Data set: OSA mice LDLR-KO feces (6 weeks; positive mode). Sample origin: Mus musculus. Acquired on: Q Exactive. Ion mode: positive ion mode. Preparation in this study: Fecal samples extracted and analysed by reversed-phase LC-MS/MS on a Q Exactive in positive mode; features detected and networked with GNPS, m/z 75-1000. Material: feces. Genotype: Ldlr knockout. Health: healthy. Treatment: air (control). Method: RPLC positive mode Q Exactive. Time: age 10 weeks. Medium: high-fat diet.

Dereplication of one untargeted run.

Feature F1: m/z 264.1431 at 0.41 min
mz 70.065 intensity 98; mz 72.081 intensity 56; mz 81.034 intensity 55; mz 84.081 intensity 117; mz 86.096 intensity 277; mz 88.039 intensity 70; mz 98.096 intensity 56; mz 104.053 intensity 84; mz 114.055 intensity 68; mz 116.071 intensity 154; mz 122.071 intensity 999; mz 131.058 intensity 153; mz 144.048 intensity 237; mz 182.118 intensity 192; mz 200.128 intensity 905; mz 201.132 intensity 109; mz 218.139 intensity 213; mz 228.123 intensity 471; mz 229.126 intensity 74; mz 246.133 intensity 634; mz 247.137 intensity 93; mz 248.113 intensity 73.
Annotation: Ion C11H22NO6+, likely [M+H]+ of C11H21NO6; structure open. Class: Carboxylic acids and derivatives.
Chance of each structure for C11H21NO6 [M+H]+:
  CC(C)CC(NCC(=O)C(O)C(O)CO)C(=O)O: 19%
  CC(C)CC(NCC1(O)OCC(O)C1O)C(=O)O (in silico): 6%
  something else: 75%
Peaks:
  248.113 C10H18NO6+ (loss of CH4)
  246.133 C11H20NO5+ (loss of H2O)
  228.123 C11H18NO4+ (loss of 2 H2O)
  218.139 C10H20NO4+ (loss of CH2O2)
  200.128 C10H18NO3+ (loss of CH2O2 + H2O)
  182.118 C10H16NO2+ (loss of CH6O4)
  116.071 C5H10NO2+ (loss of C6H12O4)
  114.055 C5H8NO2+ (loss of C6H14O4)
  98.096 C6H12N+ (loss of C5H10O6)
  88.039 C3H6NO2+ (loss of C8H16O4)
  86.096 C5H12N+ (loss of C6H10O6)
  84.081 C5H10N+ (loss of C6H12O6)
  81.034 C5H5O+ (loss of C6H17NO5)
  72.081 C4H10N+ (loss of C7H12O6)
  70.065 C4H8N+ (loss of C7H14O6)

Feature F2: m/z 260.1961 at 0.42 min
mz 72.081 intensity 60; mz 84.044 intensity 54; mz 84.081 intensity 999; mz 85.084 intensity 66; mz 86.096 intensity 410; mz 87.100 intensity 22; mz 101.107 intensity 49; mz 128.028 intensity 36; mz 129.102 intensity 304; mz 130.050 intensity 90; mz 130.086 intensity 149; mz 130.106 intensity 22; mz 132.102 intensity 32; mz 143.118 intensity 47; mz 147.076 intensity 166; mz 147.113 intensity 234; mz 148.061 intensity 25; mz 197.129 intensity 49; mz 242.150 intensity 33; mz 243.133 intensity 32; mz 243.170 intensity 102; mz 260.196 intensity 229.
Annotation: Ion formula C12H26N3O3+; adduct and structure open. Class: Carboxylic acids and derivatives.
Peaks:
  260.196 C12H26N3O3+ (precursor)
  243.170 C12H23N2O3+ (loss of NH3)
  197.129 C10H17N2O2+ (loss of C2H9NO)
  147.113 C6H15N2O2+ (loss of C6H11NO)
  147.076 C5H11N2O3+ (loss of C7H15N)
  143.118 C7H15N2O+ (loss of C5H11NO2)
  130.086 C6H12NO2+ (loss of C6H14N2O)
  130.050 C5H8NO3+ (loss of C7H18N2)
  129.102 C6H13N2O+ (loss of C6H13NO2)
  101.107 C5H13N2+ (loss of C7H13NO3)
  86.096 C5H12N+ (loss of C7H14N2O3)
  84.081 C5H10N+ (loss of C7H16N2O3)
  84.044 C4H6NO+ (loss of C8H20N2O2)
  72.081 C4H10N+ (loss of C8H16N2O3)

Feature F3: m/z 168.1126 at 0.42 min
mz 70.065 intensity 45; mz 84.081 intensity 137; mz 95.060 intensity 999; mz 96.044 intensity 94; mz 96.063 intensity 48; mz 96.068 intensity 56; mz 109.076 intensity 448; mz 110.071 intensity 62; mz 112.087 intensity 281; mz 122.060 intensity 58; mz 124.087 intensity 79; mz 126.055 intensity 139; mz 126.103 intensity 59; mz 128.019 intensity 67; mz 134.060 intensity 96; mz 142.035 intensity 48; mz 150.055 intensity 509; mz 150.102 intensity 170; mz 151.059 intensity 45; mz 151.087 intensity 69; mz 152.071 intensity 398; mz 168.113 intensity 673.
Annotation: Ion C8H14N3O+, likely [M+H]+ of C8H13N3O; structure open.
Chance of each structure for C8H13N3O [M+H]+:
  CC(=O)N(C)CCc1c[nH]cn1 (in silico): 15%
  N-[2-(1H-imidazol-5-yl)ethyl]propanamide, CCC(=O)NCCc1cnc[nH]1 (in silico): 4%
  something else: 81%
Peaks:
  168.113 C8H14N3O+ (precursor)
  151.087 C8H11N2O+ (loss of NH3)
  150.102 C8H12N3+ (loss of H2O)
  126.103 C6H12N3+ (loss of C2H2O)
  124.087 C6H10N3+ (loss of C2H4O)
  122.060 C7H8NO+ (loss of CH6N2)
  112.087 C5H10N3+ (loss of C3H4O)
  110.071 C5H8N3+ (loss of C3H6O)
  109.076 C6H9N2+ (loss of C2H5NO)
  96.044 C5H6NO+ (loss of C3H8N2)
  95.060 C5H7N2+ (loss of C3H7NO)
  84.081 C5H10N+ (loss of C3H4N2O)
  70.065 C4H8N+ (loss of C4H6N2O)

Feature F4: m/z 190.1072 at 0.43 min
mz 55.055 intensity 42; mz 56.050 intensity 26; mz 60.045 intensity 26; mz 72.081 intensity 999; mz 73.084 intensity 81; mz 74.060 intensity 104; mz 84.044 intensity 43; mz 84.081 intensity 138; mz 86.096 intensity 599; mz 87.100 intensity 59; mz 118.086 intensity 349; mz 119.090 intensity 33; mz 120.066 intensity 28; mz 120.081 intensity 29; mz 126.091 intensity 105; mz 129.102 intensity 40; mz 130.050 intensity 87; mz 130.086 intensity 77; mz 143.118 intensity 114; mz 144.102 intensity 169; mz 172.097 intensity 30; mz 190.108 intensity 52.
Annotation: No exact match. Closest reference: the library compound, CCCC(NC(=O)CC)C(=O)O ([M+H]+ 174.1125), shifted by +15.9949 (+O). Formula C8H15NO4, [M+H]+. The scaffold is a hypothesis.
Peaks:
  190.108 C8H16NO4+ (precursor)
  172.097 C8H14NO3+ (loss of H2O)
  144.102 C7H14NO2+ (loss of CH2O2)
  120.066 C4H10NO3+ (loss of C4H6O)
  118.086 C5H12NO2+ (loss of C3H4O2)
  86.096 C5H12N+ (loss of C3H4O4)
  84.081 C5H10N+ (loss of C3H6O4)
  74.060 C3H8NO+ (loss of C5H8O3)
  72.081 C4H10N+ (loss of C4H6O4)
  60.045 C2H6NO+ (loss of C6H10O3)
  55.055 C4H7+ (loss of C4H9NO4)

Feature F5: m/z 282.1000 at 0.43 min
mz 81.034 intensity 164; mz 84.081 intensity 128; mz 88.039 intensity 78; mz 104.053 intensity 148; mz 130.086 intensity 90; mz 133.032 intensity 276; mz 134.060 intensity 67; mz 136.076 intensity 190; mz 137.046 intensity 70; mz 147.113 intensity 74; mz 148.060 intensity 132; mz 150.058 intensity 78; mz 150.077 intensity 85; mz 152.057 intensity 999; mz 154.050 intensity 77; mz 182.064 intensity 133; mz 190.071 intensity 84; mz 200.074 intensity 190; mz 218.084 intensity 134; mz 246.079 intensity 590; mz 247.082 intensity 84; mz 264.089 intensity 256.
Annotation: Ion C10H20NO6S+, likely [M+H]+ of C10H19NO6S; structure open.
Chance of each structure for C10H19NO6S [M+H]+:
  CSCCC(NC(=O)C(O)CC(O)CO)C(=O)O (in silico): 8%
  CSCCC(NCC(=O)C(O)C(O)CO)C(=O)O: 5%
  something else: 87%
Peaks:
  264.089 C10H18NO5S+ (loss of H2O)
  246.079 C10H16NO4S+ (loss of 2 H2O)
  218.084 C9H16NO3S+ (loss of CH2O2 + H2O)
  200.074 C9H14NO2S+ (loss of CH6O4)
  190.071 C7H12NO5+ (loss of C3H8OS)
  182.064 C9H12NOS+ (loss of CH8O5)
  154.050 C7H8NO3+ (loss of C3H12O3S)
  152.057 C4H10NO5+ (loss of C6H10OS)
  150.077 C5H12NO4+ (loss of C5H8O2S)
  150.058 C5H12NO2S+ (loss of C5H8O4)
  148.060 C5H10NO4+ (loss of C5H10O2S)
  136.076 C8H10NO+ (loss of C2H10O5S)
  134.060 C8H8NO+ (loss of C2H12O5S)
  133.032 C5H9O2S+ (loss of C5H11NO4)
  130.086 C6H12NO2+ (loss of C4H8O4S)
  104.053 C4H10NS+ (loss of C6H10O6)
  88.039 C3H6NO2+ (loss of C7H14O4S)
  84.081 C5H10N+ (loss of C5H10O6S)
  81.034 C5H5O+

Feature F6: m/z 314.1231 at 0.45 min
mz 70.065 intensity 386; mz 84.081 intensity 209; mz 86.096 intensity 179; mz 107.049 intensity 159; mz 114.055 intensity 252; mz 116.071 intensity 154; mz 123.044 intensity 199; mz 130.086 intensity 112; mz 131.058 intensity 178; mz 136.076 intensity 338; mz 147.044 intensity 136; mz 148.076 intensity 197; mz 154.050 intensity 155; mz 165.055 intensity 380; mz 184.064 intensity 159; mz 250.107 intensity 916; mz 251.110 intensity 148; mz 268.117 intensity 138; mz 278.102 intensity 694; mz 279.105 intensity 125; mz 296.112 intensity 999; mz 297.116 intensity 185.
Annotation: Ion C14H20NO7+, likely [M+H]+ of C14H19NO7; structure open. Class: Carboxylic acids and derivatives.
Chance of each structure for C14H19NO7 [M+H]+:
  O=C(O)C(Cc1ccc(O)cc1)NCC1(O)OCC(O)C1O (in silico): 13%
  O=C(O)C(Cc1ccc(O)cc1)NCC(=O)C(O)C(O)CO (in silico): 6%
  something else: 81%
Peaks:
  296.112 C14H18NO6+ (loss of H2O)
  278.102 C14H16NO5+ (loss of 2 H2O)
  268.117 C13H18NO5+ (loss of CH2O2)
  250.107 C13H16NO4+ (loss of CH2O2 + H2O)
  165.055 C9H9O3+ (loss of C5H11NO4)
  154.050 C7H8NO3+ (loss of C7H12O4)
  148.076 C9H10NO+ (loss of C5H10O6)
  147.044 C9H7O2+ (loss of C5H13NO5)
  136.076 C8H10NO+ (loss of C6H10O6)
  130.086 C6H12NO2+ (loss of C8H8O5)
  123.044 C7H7O2+ (loss of C7H13NO5)
  116.071 C5H10NO2+ (loss of C9H10O5)
  114.055 C5H8NO2+
  107.049 C7H7O+
  86.096 C5H12N+
  84.081 C5H10N+
  70.065 C4H8N+

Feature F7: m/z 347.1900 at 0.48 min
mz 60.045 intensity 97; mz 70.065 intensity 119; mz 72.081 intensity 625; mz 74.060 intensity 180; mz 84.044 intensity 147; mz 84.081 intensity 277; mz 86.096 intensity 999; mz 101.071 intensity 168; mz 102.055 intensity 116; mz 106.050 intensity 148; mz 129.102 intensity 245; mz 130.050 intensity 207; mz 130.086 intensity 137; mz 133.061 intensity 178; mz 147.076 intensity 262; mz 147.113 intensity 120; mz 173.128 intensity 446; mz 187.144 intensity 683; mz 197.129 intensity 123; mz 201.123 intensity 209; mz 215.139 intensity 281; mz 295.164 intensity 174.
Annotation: Ion C14H27N4O6+, likely [M+H]+ of C14H26N4O6; structure open.
Peaks:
  295.164 C10H23N4O6+ (loss of C4H4)
  215.139 C10H19N2O3+ (loss of C4H8N2O3)
  201.123 C9H17N2O3+ (loss of C5H10N2O3)
  197.129 C10H17N2O2+ (loss of C4H10N2O4)
  187.144 C9H19N2O2+ (loss of C5H8N2O4)
  173.128 C8H17N2O2+ (loss of C6H10N2O4)
  147.113 C6H15N2O2+
  147.076 C5H11N2O3+
  133.061 C4H9N2O3+
  130.086 C6H12NO2+
  130.050 C5H8NO3+
  129.102 C6H13N2O+
  106.050 C3H8NO3+
  102.055 C4H8NO2+
  101.071 C4H9N2O+
  86.096 C5H12N+
  84.081 C5H10N+
  84.044 C4H6NO+
  74.060 C3H8NO+
  72.081 C4H10N+
  70.065 C4H8N+
  60.045 C2H6NO+

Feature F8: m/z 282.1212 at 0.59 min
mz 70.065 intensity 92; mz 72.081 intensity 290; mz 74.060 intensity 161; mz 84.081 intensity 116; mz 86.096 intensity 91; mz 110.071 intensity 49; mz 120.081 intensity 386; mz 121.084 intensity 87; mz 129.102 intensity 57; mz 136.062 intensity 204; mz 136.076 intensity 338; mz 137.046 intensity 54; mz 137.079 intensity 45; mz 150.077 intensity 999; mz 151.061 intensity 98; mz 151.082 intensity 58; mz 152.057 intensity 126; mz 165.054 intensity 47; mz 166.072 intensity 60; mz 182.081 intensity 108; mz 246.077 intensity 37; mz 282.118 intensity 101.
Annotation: Ion formula C11H16N5O4+; adduct and structure open.
Peaks:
  282.118 C11H16N5O4+ (precursor)
  182.081 C9H12NO3+ (loss of C2H4N4O)
  166.072 C6H8N5O+ (loss of C5H8O3)
  152.057 C5H6N5O+ (loss of C6H10O3)
  151.061 C6H7N4O+ (loss of C5H9NO3)
  150.077 C6H8N5+ (loss of C5H8O4)
  137.046 C5H5N4O+ (loss of C6H11NO3)
  136.076 C8H10NO+ (loss of C3H6N4O3)
  136.062 C5H6N5+ (loss of C6H10O4)
  129.102 C6H13N2O+ (loss of C5H3N3O3)
  120.081 C8H10N+ (loss of C3H6N4O4)
  110.071 C5H8N3+ (loss of C6H8N2O4)
  86.096 C5H12N+ (loss of C6H4N4O4)
  84.081 C5H10N+ (loss of C6H6N4O4)
  74.060 C3H8NO+
  72.081 C4H10N+
  70.065 C4H8N+

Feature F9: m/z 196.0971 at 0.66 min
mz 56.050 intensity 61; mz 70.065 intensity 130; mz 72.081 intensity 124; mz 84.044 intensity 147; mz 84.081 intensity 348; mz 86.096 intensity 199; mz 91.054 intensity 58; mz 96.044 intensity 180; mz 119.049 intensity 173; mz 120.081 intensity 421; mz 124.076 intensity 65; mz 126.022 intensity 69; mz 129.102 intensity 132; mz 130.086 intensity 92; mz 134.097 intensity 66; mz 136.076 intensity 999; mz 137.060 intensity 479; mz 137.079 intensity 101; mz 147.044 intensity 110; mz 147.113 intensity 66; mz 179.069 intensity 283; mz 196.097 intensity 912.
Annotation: Best ion formula, uncertain: C10H14NO3+.
Chance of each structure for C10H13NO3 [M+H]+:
  Tyrosine methyl ester, COC(=O)C(N)Cc1ccc(O)cc1: 46%
  something else: 54%
Peaks:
  196.097 C10H14NO3+ (precursor)
  179.069 C10H11O3+ (loss of NH3)
  147.044 C9H7O2+ (loss of CH7NO)
  137.060 C8H9O2+ (loss of C2H5NO)
  136.076 C8H10NO+ (loss of C2H4O2)
  134.097 C9H12N+ (loss of CH2O3)
  130.086 C6H12NO2+ (loss of C4H2O)
  124.076 C7H10NO+ (loss of C3H4O2)
  120.081 C8H10N+ (loss of C2H4O3)
  119.049 C8H7O+ (loss of C2H7NO2)
  96.044 C5H6NO+ (loss of C5H8O2)
  91.054 C7H7+ (loss of C3H7NO3)
  84.081 C5H10N+ (loss of C5H4O3)
  84.044 C4H6NO+ (loss of C6H8O2)
  72.081 C4H10N+ (loss of C6H4O3)
  70.065 C4H8N+ (loss of C6H6O3)
  56.050 C3H6N+ (loss of C7H8O3)

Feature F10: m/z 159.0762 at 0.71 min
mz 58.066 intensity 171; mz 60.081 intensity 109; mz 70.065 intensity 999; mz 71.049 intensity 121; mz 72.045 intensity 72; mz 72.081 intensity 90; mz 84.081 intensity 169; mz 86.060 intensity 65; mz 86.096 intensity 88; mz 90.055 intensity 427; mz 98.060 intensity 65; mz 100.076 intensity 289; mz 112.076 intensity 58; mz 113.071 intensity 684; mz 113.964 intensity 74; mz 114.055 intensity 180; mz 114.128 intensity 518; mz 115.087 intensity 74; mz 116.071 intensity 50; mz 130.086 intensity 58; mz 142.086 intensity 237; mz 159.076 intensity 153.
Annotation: Ion C6H11N2O3+, likely [M+H]+ of C6H10N2O3; structure open.
Chance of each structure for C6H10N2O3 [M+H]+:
  6-methyl-2-oxo-1,3-diazinane-4-carboxylic acid, CC1CC(C(=O)O)NC(=O)N1: 7%
  2-(5-methyl-2-oxoimidazolidin-4-yl)acetic acid, CC1NC(=O)NC1CC(=O)O: 3%
  CC(=N)C(=O)NC(C)C(=O)O (in silico): 3%
  something else: 87%
Peaks:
  159.076 C6H11N2O3+ (precursor)
  116.071 C5H10NO2+ (loss of HNCO)
  115.087 C5H11N2O+ (loss of CO2)
  114.055 C5H8NO2+ (loss of CH3NO)
  113.071 C5H9N2O+ (loss of CH2O2)
  100.076 C5H10NO+ (loss of CHNO2)
  98.060 C5H8NO+ (loss of CH3NO2)
  90.055 C3H8NO2+ (loss of C3H3NO)
  86.060 C4H8NO+ (loss of C2H3NO2)
  84.081 C5H10N+ (loss of CHNO3)
  72.081 C4H10N+ (loss of C2HNO3)
  72.045 C3H6NO+ (loss of C3H5NO2)
  71.049 C4H7O+ (loss of C2H4N2O2)
  70.065 C4H8N+ (loss of C2H3NO3)
  60.081 C3H10N+ (loss of C3HNO3)
  58.066 C3H8N+ (loss of C3H3NO3)

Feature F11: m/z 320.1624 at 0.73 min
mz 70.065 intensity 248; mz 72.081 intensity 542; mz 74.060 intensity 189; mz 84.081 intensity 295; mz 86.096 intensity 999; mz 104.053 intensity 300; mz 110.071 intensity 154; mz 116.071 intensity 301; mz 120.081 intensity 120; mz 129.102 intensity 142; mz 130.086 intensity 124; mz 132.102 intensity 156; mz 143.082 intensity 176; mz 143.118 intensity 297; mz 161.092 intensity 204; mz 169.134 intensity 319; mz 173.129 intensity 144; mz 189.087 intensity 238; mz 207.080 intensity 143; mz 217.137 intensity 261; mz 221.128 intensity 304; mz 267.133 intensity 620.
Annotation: Ion C13H26N3O4S+, likely [M+H]+ of C13H25N3O4S; structure open. Class: Carboxylic acids and derivatives.
Peaks:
  221.128 C12H17N2O2+ (loss of CH9NO2S)
  217.137 C10H21N2OS+ (loss of C3H5NO3)
  207.080 C7H15N2O3S+ (loss of C6H11NO)
  189.087 C7H13N2O4+ (loss of C6H13NS)
  173.129 C8H17N2O2+ (loss of C5H9NO2S)
  169.134 C9H17N2O+ (loss of C4H9NO3S)
  161.092 C6H13N2O3+ (loss of C7H13NOS)
  143.118 C7H15N2O+ (loss of C6H11NO3S)
  143.082 C6H11N2O2+ (loss of C7H15NO2S)
  132.102 C6H14NO2+ (loss of C7H12N2O2S)
  130.086 C6H12NO2+ (loss of C7H14N2O2S)
  129.102 C6H13N2O+ (loss of C7H13NO3S)
  120.081 C8H10N+
  116.071 C5H10NO2+
  110.071 C5H8N3+
  104.053 C4H10NS+
  86.096 C5H12N+
  84.081 C5H10N+
  74.060 C3H8NO+
  72.081 C4H10N+
  70.065 C4H8N+

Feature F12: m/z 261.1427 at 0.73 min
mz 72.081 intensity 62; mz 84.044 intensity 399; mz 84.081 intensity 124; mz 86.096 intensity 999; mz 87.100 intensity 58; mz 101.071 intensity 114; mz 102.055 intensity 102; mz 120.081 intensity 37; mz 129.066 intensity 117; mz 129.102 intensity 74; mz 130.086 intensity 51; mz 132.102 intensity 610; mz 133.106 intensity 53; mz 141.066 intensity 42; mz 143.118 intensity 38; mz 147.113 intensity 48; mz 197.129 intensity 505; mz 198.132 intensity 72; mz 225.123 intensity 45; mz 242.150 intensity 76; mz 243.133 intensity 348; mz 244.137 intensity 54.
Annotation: Ion C11H21N2O5+, likely [M+H]+ of C11H20N2O5; structure open. Class: Carboxylic acids and derivatives.
Chance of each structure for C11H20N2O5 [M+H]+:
  Glu-Leu, CC(C)CC(NC(=O)C(N)CCC(=O)O)C(=O)O: 19%
  glutamylisoleucine, CCC(C)C(NC(=O)C(N)CCC(=O)O)C(=O)O: 10%
  something else: 71%
Peaks:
  243.133 C11H19N2O4+ (loss of H2O)
  225.123 C11H17N2O3+ (loss of 2 H2O)
  197.129 C10H17N2O2+ (loss of CH2O2 + H2O)
  147.113 C6H15N2O2+ (loss of C5H6O3)
  141.066 C6H9N2O2+ (loss of C5H12O3)
  132.102 C6H14NO2+ (loss of C5H7NO3)
  130.086 C6H12NO2+ (loss of C5H9NO3)
  129.102 C6H13N2O+ (loss of C5H8O4)
  129.066 C5H9N2O2+ (loss of C6H12O3)
  102.055 C4H8NO2+ (loss of C7H13NO3)
  101.071 C4H9N2O+ (loss of C7H12O4)
  86.096 C5H12N+ (loss of C6H9NO5)
  84.081 C5H10N+ (loss of C6H11NO5)
  84.044 C4H6NO+ (loss of C7H15NO4)
  72.081 C4H10N+ (loss of C7H11NO5)

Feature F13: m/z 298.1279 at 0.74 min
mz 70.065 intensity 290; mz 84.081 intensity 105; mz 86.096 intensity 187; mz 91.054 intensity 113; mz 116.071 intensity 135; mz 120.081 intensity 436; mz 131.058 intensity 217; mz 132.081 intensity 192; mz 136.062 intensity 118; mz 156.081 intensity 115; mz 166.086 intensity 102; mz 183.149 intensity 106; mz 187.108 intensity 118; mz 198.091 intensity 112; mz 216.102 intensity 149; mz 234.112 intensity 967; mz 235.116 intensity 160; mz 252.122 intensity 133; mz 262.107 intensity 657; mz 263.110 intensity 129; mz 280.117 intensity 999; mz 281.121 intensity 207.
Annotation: Ion C14H20NO6+, likely [M+H]+ of C14H19NO6; structure open. Class: Carboxylic acids and derivatives.
Chance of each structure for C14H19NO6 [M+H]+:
  O=C(O)C(Cc1ccccc1)NCC1(O)OCC(O)C1O: 24%
  O=C(O)C(Cc1ccccc1)NCC(=O)C(O)C(O)CO: 19%
  something else: 57%
Peaks:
  280.117 C14H18NO5+ (loss of H2O)
  262.107 C14H16NO4+ (loss of 2 H2O)
  252.122 C13H18NO4+ (loss of CH2O2)
  234.112 C13H16NO3+ (loss of CH2O2 + H2O)
  216.102 C13H14NO2+ (loss of CH6O4)
  198.091 C13H12NO+ (loss of CH8O5)
  166.086 C9H12NO2+ (loss of C5H8O4)
  156.081 C11H10N+ (loss of C3H10O6)
  132.081 C9H10N+ (loss of C5H10O6)
  120.081 C8H10N+ (loss of C6H10O6)
  116.071 C5H10NO2+ (loss of C9H10O4)
  91.054 C7H7+
  86.096 C5H12N+
  84.081 C5H10N+
  70.065 C4H8N+

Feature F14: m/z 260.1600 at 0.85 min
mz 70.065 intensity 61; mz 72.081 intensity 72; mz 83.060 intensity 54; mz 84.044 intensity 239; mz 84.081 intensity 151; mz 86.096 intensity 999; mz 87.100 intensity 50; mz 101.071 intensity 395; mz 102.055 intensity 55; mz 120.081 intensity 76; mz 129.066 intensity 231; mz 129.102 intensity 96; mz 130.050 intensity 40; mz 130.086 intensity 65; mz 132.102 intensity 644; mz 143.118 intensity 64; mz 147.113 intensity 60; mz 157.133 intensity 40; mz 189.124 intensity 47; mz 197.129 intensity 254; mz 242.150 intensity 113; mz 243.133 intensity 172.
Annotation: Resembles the [M+H]+ spectrum of gamma-Glutamylleucine (CC(C)CC(N=C(O)CCC(N)C(=O)O)C(=O)O, m/z 261.1445); the precursor differs by +HN -O. So [M+H]+ of C11H21N3O4. The link is tentative.
Peaks:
  243.133 C11H19N2O4+ (loss of NH3)
  242.150 C11H20N3O3+ (loss of H2O)
  197.129 C10H17N2O2+ (loss of CH5NO2)
  132.102 C6H14NO2+ (loss of C5H8N2O2)
  130.050 C5H8NO3+ (loss of C6H14N2O)
  129.066 C5H9N2O2+ (loss of C6H13NO2)
  102.055 C4H8NO2+ (loss of C7H14N2O2)
  101.071 C4H9N2O+ (loss of C7H13NO3)
  86.096 C5H12N+ (loss of C6H10N2O4)
  84.044 C4H6NO+ (loss of C7H16N2O3)
  83.060 C4H7N2+ (loss of C7H15NO4)

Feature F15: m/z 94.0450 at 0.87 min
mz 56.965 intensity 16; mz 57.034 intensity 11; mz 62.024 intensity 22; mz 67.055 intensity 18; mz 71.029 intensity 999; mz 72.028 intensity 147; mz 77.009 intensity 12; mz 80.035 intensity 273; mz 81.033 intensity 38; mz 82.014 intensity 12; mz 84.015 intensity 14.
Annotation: Unknown.

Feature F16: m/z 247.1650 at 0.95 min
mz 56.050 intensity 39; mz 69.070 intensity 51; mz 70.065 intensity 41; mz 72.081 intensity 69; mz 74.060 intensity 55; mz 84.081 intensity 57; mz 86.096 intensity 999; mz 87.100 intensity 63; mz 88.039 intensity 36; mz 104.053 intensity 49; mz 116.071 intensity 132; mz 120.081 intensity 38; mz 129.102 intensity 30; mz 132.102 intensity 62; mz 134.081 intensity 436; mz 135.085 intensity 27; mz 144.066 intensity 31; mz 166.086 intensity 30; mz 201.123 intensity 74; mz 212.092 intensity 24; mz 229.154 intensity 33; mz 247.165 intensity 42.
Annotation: Ion C11H23N2O4+, likely [M+H]+ of C11H22N2O4; structure open. Class: Carboxylic acids and derivatives.
Peaks:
  247.165 C11H23N2O4+ (precursor)
  201.123 C9H17N2O3+ (loss of C2H6O)
  134.081 C5H12NO3+ (loss of C6H11NO)
  132.102 C6H14NO2+ (loss of C5H9NO2)
  116.071 C5H10NO2+ (loss of C6H13NO2)
  86.096 C5H12N+ (loss of C6H11NO4)
  84.081 C5H10N+ (loss of C6H13NO4)
  74.060 C3H8NO+ (loss of C8H15NO3)
  72.081 C4H10N+ (loss of C7H13NO4)
  70.065 C4H8N+ (loss of C7H15NO4)
  69.070 C5H9+ (loss of C6H14N2O4)

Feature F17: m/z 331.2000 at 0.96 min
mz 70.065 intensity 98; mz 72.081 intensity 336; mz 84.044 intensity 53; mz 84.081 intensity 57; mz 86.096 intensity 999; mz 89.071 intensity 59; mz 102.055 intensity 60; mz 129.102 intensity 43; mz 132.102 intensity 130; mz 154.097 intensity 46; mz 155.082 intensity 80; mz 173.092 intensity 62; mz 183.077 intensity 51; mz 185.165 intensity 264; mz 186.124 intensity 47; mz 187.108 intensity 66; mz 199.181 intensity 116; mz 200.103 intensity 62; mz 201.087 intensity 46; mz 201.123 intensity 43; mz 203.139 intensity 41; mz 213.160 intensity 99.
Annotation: Ion C14H27N4O5+, likely [M+H]+ of C14H26N4O5; structure open.
Chance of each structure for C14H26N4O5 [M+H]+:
  Gln-Ala-Ile, CCC(C)C(NC(=O)C(C)NC(=O)C(N)CCC(N)=O)C(=O)O: 6%
  Gln-Ala-Leu, CC(C)CC(NC(=O)C(C)NC(=O)C(N)CCC(N)=O)C(=O)O: 5%
  something else: 89%
Peaks:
  213.160 C11H21N2O2+ (loss of C3H6N2O3)
  203.139 C9H19N2O3+ (loss of C5H8N2O2)
  201.123 C9H17N2O3+ (loss of C5H10N2O2)
  201.087 C8H13N2O4+ (loss of C6H14N2O)
  200.103 C8H14N3O3+ (loss of C6H13NO2)
  199.181 C11H23N2O+ (loss of C3H4N2O4)
  187.108 C8H15N2O3+ (loss of C6H12N2O2)
  186.124 C8H16N3O2+ (loss of C6H11NO3)
  185.165 C10H21N2O+ (loss of C4H6N2O4)
  183.077 C8H11N2O3+ (loss of C6H16N2O2)
  173.092 C7H13N2O3+ (loss of C7H14N2O2)
  155.082 C7H11N2O2+ (loss of C7H16N2O3)
  154.097 C7H12N3O+ (loss of C7H15NO4)
  132.102 C6H14NO2+ (loss of C8H13N3O3)
  129.102 C6H13N2O+
  102.055 C4H8NO2+
  89.071 C3H9N2O+
  86.096 C5H12N+
  84.081 C5H10N+
  84.044 C4H6NO+
  72.081 C4H10N+
  70.065 C4H8N+

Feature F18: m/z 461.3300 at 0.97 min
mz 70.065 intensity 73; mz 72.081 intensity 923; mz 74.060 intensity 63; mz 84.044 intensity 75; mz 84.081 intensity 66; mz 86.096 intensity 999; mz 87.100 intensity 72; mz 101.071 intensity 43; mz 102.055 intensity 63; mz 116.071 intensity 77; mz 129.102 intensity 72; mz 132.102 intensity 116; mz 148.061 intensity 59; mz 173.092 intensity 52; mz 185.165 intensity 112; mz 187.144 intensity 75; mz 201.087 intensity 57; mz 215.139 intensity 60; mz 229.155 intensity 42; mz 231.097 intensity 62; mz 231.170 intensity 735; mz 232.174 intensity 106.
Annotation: Ion formula C22H45N4O6+; adduct and structure open. Class: Carboxylic acids and derivatives.
Peaks:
  231.170 C11H23N2O3+
  231.097 C9H15N2O5+
  229.155 C11H21N2O3+
  215.139 C10H19N2O3+
  201.087 C8H13N2O4+
  187.144 C9H19N2O2+
  185.165 C10H21N2O+
  173.092 C7H13N2O3+
  148.061 C5H10NO4+
  132.102 C6H14NO2+
  129.102 C6H13N2O+
  116.071 C5H10NO2+
  102.055 C4H8NO2+
  101.071 C4H9N2O+
  86.096 C5H12N+
  84.081 C5H10N+
  84.044 C4H6NO+
  74.060 C3H8NO+
  72.081 C4H10N+
  70.065 C4H8N+

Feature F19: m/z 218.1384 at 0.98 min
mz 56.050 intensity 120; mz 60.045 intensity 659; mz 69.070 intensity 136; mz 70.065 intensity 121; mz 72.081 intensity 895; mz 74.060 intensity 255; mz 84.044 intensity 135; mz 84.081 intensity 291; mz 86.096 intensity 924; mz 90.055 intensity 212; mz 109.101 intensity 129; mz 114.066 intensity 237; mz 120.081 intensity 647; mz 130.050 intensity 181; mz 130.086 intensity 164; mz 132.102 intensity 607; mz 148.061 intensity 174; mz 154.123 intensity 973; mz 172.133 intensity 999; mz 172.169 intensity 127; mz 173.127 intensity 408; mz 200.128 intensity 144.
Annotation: Ion formula C10H20NO4+; adduct and structure open. Class: Carboxylic acids and derivatives.
Peaks:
  200.128 C10H18NO3+ (loss of H2O)
  172.133 C9H18NO2+ (loss of CH2O2)
  154.123 C9H16NO+ (loss of CH2O2 + H2O)
  148.061 C5H10NO4+ (loss of C5H10)
  132.102 C6H14NO2+ (loss of C4H6O2)
  130.086 C6H12NO2+ (loss of C4H8O2)
  130.050 C5H8NO3+ (loss of C5H12O)
  120.081 C8H10N+ (loss of C2H10O4)
  109.101 C8H13+ (loss of C2H7NO4)
  90.055 C3H8NO2+ (loss of C7H12O2)
  86.096 C5H12N+ (loss of C5H8O4)
  84.081 C5H10N+ (loss of C5H10O4)
  84.044 C4H6NO+ (loss of C6H14O3)
  74.060 C3H8NO+ (loss of C7H12O3)
  72.081 C4H10N+ (loss of C6H10O4)
  70.065 C4H8N+ (loss of C6H12O4)
  69.070 C5H9+ (loss of C5H11NO4)
  60.045 C2H6NO+ (loss of C8H14O3)
  56.050 C3H6N+ (loss of C7H14O4)

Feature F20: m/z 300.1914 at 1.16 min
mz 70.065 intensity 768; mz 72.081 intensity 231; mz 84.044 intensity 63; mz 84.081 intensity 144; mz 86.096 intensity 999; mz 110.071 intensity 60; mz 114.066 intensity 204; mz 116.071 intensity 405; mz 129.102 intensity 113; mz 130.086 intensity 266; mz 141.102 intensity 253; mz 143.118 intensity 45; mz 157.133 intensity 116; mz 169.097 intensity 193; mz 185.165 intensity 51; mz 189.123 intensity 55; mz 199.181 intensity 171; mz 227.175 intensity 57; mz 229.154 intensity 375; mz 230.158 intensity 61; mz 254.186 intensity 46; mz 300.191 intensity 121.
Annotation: Ion C14H26N3O4+, likely [M+H]+ of C14H25N3O4; structure open.
Chance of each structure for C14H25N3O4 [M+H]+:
  Ala-Ile-Pro, CCC(C)C(NC(=O)C(C)N)C(=O)N1CCCC1C(=O)O: 14%
  something else: 86%
Peaks:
  300.191 C14H26N3O4+ (precursor)
  254.186 C13H24N3O2+ (loss of CH2O2)
  229.154 C11H21N2O3+ (loss of C3H5NO)
  227.175 C12H23N2O2+ (loss of C2H3NO2)
  199.181 C11H23N2O+ (loss of C3H3NO3)
  189.123 C8H17N2O3+ (loss of C6H9NO)
  185.165 C10H21N2O+ (loss of C4H5NO3)
  169.097 C8H13N2O2+ (loss of C6H13NO2)
  157.133 C8H17N2O+ (loss of C6H9NO3)
  143.118 C7H15N2O+ (loss of C7H11NO3)
  141.102 C7H13N2O+ (loss of C7H13NO3)
  130.086 C6H12NO2+ (loss of C8H14N2O2)
  129.102 C6H13N2O+ (loss of C8H13NO3)
  116.071 C5H10NO2+ (loss of C9H16N2O2)
  114.066 C4H8N3O+ (loss of C10H18O3)
  110.071 C5H8N3+ (loss of C9H18O4)
  86.096 C5H12N+
  84.081 C5H10N+
  84.044 C4H6NO+
  72.081 C4H10N+
  70.065 C4H8N+
